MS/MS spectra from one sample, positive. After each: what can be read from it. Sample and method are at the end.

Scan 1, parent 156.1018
strong (>30%): 86.0605 [C4H8NO+ (loss of C4H6O)] 96.0448 [C5H6NO+ (loss of C3H8O)] 97.0081 98.0605 [C5H8NO+ (loss of C3H6O)] 112.0760 [C6H10NO+ (loss of C2H4O)] 112.1125 [C7H14N+ (loss of CO2)] 125.0027 140.0705 [C7H10NO2+ (loss of CH4)]
medium (5-30%): 70.0659 [C4H8N+ (loss of C4H6O2)] 70.9426 71.0498 [C4H7O+ (loss of C4H7NO)] 72.0816 [C4H10N+ (loss of C4H4O2)] 73.0291 [C3H5O2+ (loss of C5H9N)] 74.0607 [C3H8NO+ (loss of C5H6O)] 78.9977 84.0450 [C4H6NO+ (loss of C4H8O)] 84.0813 [C5H10N+ (loss of C3H4O2)] 86.0971 [C5H12N+ (loss of C3H2O2)] 88.0763 [C4H10NO+ (loss of C4H4O)] 88.9529 94.0655 [C6H8N+ (loss of C2H6O2)] 95.0496 [C6H7O+ (loss of C2H7NO)] 102.0554 [C4H8NO2+ (loss of C4H6)] 106.9924 110.0606 [C6H8NO+ (loss of C2H6O)] 111.9686 116.0710 [C5H10NO2+ (loss of C3H4)] 122.0606 [C7H8NO+ (loss of CH6O)] 128.1071 [C7H14NO+ (loss of CO)] 129.9790 130.0656 140.1074 143.0731
weak (<5%): 85.0294 [C4H5O2+ (loss of C4H9N)] 87.0444 [C4H7O2+ (loss of C4H7N)] 102.0920 [C5H12NO+ (loss of C3H2O)]
-> Composition C8H14NO2+; not identified further. tR 36 s.

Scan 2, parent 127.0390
strong (>30%): 127.0391 [C6H7O3+ precursor]
medium (5-30%): 71.0498 [C4H7O+ (loss of C2O2)] 81.0341 [C5H5O+ (loss of CH2O2)] 99.0445 [C5H7O2+ (loss of CO)] 109.0287 [C6H5O2+ (loss of H2O)]
weak (<5%): 81.0704 83.0133 [C4H3O2+ (loss of C2H4O)] 83.0497 [C5H7O+ (loss of CO2)] 85.0289 [C4H5O2+ (loss of C2H2O)] 85.9460 103.9561 110.0241
-> Composition C6H7O3+; not identified further. tR 36 s.

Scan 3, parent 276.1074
strong (>30%): 138.0550 [C7H8NO2+ (loss of C4H10O5)]
medium (5-30%): 84.0450 [C4H6NO+ (loss of C7H12O6)] 96.0448 [C5H6NO+ (loss of C6H12O6)] 98.0605 [C5H8NO+ (loss of C6H10O6)] 126.0551 [C6H8NO2+ (loss of C5H10O5)] 144.0655 [C6H10NO3+ (loss of C5H8O4)] 168.0655 [C8H10NO3+ (loss of C3H8O4)] 186.0761 [C8H12NO4+ (loss of C3H6O3)]
weak (<5%): 109.0287 276.1075 [C11H18NO7+ precursor]
-> Composition C11H18NO7+; not identified further. tR 37 s.

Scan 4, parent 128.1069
strong (>30%): 82.0657 [C5H8N+ (loss of C2H6O)] 86.0606 [C4H8NO+ (loss of C3H6)] 128.1071 [C7H14NO+ precursor]
medium (5-30%): 100.0761 [C5H10NO+ (loss of C2H4)] 110.0320 110.0604
weak (<5%): 70.0659 [C4H8N+ (loss of C3H6O)] 72.0814 80.0501 82.0375 84.0813 [C5H10N+ (loss of C2H4O)] 87.0684 100.0247 105.0034
-> Composition C7H14NO+; not identified further. tR 40 s.

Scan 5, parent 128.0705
strong (>30%): 82.0657 [C5H8N+ (loss of CH2O2)] 86.0606 [C4H8NO+ (loss of C2H2O)] 128.0707 [C6H10NO2+ precursor]
medium (5-30%): 70.0657 [C4H8N+ (loss of C2H2O2)] 87.0684 100.0761 [C5H10NO+ (loss of CO)] 110.0321 110.0603 [C6H8NO+ (loss of H2O)]
weak (<5%): 72.0814 80.0501 [C5H6N+ (loss of CH4O2)] 82.0374 84.0812 [C5H10N+ (loss of CO2)] 100.0247 105.0036
-> Composition C6H10NO2+; not identified further. tR 45 s.

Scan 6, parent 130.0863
strong (>30%): 84.0813 [C5H10N+ (loss of CH2O2)] 102.0222 107.0011 130.0863 [C6H12NO2+ precursor]
medium (5-30%): 84.0449 [C4H6NO+ (loss of C2H6O)] 88.9907 120.0326 125.0114
weak (<5%): 70.9803 84.0119
-> Likely formula C6H11NO2 ([M+H]+, ion C6H12NO2+). tR 49 s.
Structure candidates for C6H11NO2 [M+H]+, most likely first: Pipecolic acid, O=C(O)C1CCCCN1 (0.12) | cycloleucine, NC1(C(=O)O)CCCC1 (0.05) | 2-iminohexanoic acid, CCCCC(=N)C(=O)O (0.03) | something else (0.80)

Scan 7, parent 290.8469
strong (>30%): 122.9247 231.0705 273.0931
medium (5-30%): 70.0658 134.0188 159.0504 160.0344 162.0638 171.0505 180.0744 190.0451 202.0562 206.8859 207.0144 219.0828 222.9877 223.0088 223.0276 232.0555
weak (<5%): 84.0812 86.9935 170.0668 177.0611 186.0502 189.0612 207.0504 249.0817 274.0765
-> Not annotated. tR 62 s.

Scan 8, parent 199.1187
strong (>30%): 110.0714 [C5H8N3+ (loss of C3H7NO2)] 139.0863 [C7H11N2O+ (loss of CH4N2O)] 163.0975 [C8H11N4+ (loss of 2 H2O)] 181.1080 [C8H13N4O+ (loss of H2O)] 199.1186 [C8H15N4O2+ precursor]
medium (5-30%): 85.0764 [C4H9N2+ (loss of C4H6N2O2)] 109.0762 [C6H9N2+ (loss of C2H6N2O2)] 121.0760 [C7H9N2+ (loss of CH6N2O2)] 126.0899 127.0977 [C5H11N4+ (loss of C3H4O2)] 151.0976 [C7H11N4+ (loss of CH4O2)] 157.0969 [C7H13N2O2+ (loss of CH2N2)] 169.1081 [C7H13N4O+ (loss of CH2O)] 182.0921 [C8H12N3O2+ (loss of NH3)]
weak (<5%): 73.0289 156.0766 [C6H10N3O2+ (loss of C2H5N)]
-> Composition C8H15N4O2+; not identified further. tR 64 s.

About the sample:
Organism or sample type: Streptomyces clavuligerus
Mass spectrometer: Q Exactive
Run details: genotype: nocE overexpression; extract: methanol
Dataset: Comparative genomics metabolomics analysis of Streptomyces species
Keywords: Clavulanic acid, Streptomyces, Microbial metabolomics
